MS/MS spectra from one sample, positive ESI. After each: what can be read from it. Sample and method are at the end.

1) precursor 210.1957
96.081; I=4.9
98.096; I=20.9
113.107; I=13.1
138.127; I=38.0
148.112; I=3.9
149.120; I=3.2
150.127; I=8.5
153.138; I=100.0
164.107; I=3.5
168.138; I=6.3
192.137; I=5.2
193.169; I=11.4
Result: Ion C12H24N3+, likely [M+H]+ of C12H23N3; structure open. Eluted at 77.4 min.

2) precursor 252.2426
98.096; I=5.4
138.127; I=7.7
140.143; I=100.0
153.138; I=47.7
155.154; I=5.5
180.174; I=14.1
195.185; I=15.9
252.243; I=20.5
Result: Ion C15H30N3+, likely [M+H]+ of C15H29N3; structure open. Eluted at 80.4 min.

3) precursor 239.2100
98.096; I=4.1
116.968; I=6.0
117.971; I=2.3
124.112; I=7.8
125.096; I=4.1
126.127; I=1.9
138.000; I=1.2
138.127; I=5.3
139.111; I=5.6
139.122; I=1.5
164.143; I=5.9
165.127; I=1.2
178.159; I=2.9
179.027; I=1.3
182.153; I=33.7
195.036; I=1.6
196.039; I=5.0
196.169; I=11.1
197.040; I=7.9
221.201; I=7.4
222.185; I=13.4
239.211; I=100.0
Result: The ion is C14H27N2O+. Eluted at 75.4 min.

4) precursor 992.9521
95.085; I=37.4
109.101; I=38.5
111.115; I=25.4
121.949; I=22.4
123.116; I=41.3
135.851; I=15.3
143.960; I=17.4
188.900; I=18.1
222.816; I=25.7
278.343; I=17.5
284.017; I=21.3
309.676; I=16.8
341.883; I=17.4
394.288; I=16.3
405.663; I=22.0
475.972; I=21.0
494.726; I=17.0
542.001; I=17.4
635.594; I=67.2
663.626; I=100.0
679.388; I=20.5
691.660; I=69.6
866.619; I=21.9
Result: Lipid: TG 60:0 (C63H122O6, [M+NH4]+). Eluted at 75.1 min.

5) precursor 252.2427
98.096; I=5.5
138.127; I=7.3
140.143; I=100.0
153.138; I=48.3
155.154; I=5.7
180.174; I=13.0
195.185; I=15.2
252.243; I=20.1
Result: Ion C15H30N3+, likely [M+H]+ of C15H29N3; structure open. Eluted at 81.5 min.

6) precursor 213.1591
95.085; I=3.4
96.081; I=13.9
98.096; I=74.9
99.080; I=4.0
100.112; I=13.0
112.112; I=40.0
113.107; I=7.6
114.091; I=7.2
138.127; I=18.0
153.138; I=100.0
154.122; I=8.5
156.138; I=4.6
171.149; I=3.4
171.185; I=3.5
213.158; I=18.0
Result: The ion is C11H21N2O2+. Eluted at 77.0 min.

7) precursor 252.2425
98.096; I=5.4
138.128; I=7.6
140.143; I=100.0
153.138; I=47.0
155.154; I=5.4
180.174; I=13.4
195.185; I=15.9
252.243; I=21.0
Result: Ion C15H30N3+, likely [M+H]+ of C15H29N3; structure open. Eluted at 76.1 min.

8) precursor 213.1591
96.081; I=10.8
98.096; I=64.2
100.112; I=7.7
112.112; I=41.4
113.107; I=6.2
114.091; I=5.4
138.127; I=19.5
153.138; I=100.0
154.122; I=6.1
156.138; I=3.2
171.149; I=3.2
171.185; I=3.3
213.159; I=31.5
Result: Ion C11H21N2O2+, likely [M+H]+ of C11H20N2O2; structure open. Eluted at 78.0 min.

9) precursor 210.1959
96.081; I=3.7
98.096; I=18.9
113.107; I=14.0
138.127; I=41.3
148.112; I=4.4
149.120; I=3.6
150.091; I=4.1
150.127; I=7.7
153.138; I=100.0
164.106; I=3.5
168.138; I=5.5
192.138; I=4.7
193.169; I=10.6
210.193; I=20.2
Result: Ion C12H24N3+, likely [M+H]+ of C12H23N3; structure open. Eluted at 78.5 min.

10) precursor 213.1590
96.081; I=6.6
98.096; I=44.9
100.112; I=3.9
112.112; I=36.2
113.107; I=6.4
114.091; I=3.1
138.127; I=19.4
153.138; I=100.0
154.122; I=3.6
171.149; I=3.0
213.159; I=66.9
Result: Ion C11H21N2O2+, likely [M+H]+ of C11H20N2O2; structure open. Eluted at 80.1 min.

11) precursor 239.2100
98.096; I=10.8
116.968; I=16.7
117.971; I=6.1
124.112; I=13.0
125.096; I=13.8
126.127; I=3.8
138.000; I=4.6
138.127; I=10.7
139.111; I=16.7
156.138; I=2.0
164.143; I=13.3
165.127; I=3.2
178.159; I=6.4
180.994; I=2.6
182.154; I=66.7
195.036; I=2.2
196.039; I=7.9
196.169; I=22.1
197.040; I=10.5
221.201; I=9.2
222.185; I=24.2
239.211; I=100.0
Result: The ion is C14H27N2O+. Eluted at 76.4 min.

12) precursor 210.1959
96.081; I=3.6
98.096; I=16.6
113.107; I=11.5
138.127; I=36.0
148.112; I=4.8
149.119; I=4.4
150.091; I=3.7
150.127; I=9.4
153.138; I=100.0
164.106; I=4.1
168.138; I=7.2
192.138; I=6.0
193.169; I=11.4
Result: Ion C12H24N3+, likely [M+H]+ of C12H23N3; structure open. Eluted at 81.5 min.

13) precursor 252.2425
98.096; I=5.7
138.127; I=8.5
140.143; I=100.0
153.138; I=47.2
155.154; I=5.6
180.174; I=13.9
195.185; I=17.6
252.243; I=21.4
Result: Ion C15H30N3+, likely [M+H]+ of C15H29N3; structure open. Eluted at 78.2 min.

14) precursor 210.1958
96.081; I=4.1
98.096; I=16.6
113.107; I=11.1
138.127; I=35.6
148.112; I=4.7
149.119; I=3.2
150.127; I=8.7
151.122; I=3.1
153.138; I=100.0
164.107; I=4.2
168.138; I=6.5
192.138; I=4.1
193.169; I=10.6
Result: Ion C12H24N3+, likely [M+H]+ of C12H23N3; structure open. Eluted at 80.4 min.

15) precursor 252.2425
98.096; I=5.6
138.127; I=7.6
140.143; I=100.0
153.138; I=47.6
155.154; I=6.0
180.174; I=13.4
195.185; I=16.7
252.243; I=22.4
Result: Ion C15H30N3+, likely [M+H]+ of C15H29N3; structure open. Eluted at 77.1 min.

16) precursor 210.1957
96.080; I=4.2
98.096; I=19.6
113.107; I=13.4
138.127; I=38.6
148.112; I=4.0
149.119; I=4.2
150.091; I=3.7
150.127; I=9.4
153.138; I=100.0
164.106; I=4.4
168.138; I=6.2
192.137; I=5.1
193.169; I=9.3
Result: Ion C12H24N3+, likely [M+H]+ of C12H23N3; structure open. Eluted at 75.3 min.

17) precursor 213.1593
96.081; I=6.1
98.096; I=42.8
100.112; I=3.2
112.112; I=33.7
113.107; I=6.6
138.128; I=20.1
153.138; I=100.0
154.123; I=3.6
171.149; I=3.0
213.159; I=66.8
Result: Ion C11H21N2O2+, likely [M+H]+ of C11H20N2O2; structure open. Eluted at 81.3 min.

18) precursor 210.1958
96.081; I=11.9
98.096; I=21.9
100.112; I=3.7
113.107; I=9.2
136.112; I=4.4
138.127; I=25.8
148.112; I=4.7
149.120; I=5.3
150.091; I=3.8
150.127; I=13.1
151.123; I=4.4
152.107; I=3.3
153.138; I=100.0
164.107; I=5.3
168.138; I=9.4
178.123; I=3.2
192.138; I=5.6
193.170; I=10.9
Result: Ion C12H24N3+, likely [M+H]+ of C12H23N3; structure open. Eluted at 76.4 min.

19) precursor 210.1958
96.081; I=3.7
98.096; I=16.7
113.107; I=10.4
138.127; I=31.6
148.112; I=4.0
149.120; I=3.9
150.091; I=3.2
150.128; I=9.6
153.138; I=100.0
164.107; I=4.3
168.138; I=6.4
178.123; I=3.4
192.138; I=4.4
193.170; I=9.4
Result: Ion C12H24N3+, likely [M+H]+ of C12H23N3; structure open. Eluted at 82.6 min.

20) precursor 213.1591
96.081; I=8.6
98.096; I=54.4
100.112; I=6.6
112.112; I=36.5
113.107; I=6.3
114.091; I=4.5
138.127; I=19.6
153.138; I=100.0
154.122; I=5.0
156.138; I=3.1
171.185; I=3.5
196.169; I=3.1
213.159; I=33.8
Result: Ion C11H21N2O2+, likely [M+H]+ of C11H20N2O2; structure open. Eluted at 79.1 min.

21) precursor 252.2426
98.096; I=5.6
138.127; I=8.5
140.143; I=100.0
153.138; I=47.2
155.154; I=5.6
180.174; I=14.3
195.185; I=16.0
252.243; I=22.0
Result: Ion C15H30N3+, likely [M+H]+ of C15H29N3; structure open. Eluted at 79.3 min.

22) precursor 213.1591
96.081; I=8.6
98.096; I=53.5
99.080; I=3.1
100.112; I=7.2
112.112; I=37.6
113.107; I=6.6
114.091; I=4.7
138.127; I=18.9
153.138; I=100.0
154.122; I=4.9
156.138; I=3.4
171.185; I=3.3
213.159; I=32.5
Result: Ion C11H21N2O2+, likely [M+H]+ of C11H20N2O2; structure open. Eluted at 82.5 min.

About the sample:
Sample origin: Homo sapiens
Mass spectrometer: LTQ Orbitrap Velos
Study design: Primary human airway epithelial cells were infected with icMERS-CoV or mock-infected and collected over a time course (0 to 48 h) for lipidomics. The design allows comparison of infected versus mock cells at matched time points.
Sample metadata: extract: MPLEx chloroform/methanol, organic phase; method: lipidomics, positive mode, LTQ Orbitrap Velos, HSS T3 column; material: primary human airway epithelial cells; treatment: mock infection; time: 48 h
Project: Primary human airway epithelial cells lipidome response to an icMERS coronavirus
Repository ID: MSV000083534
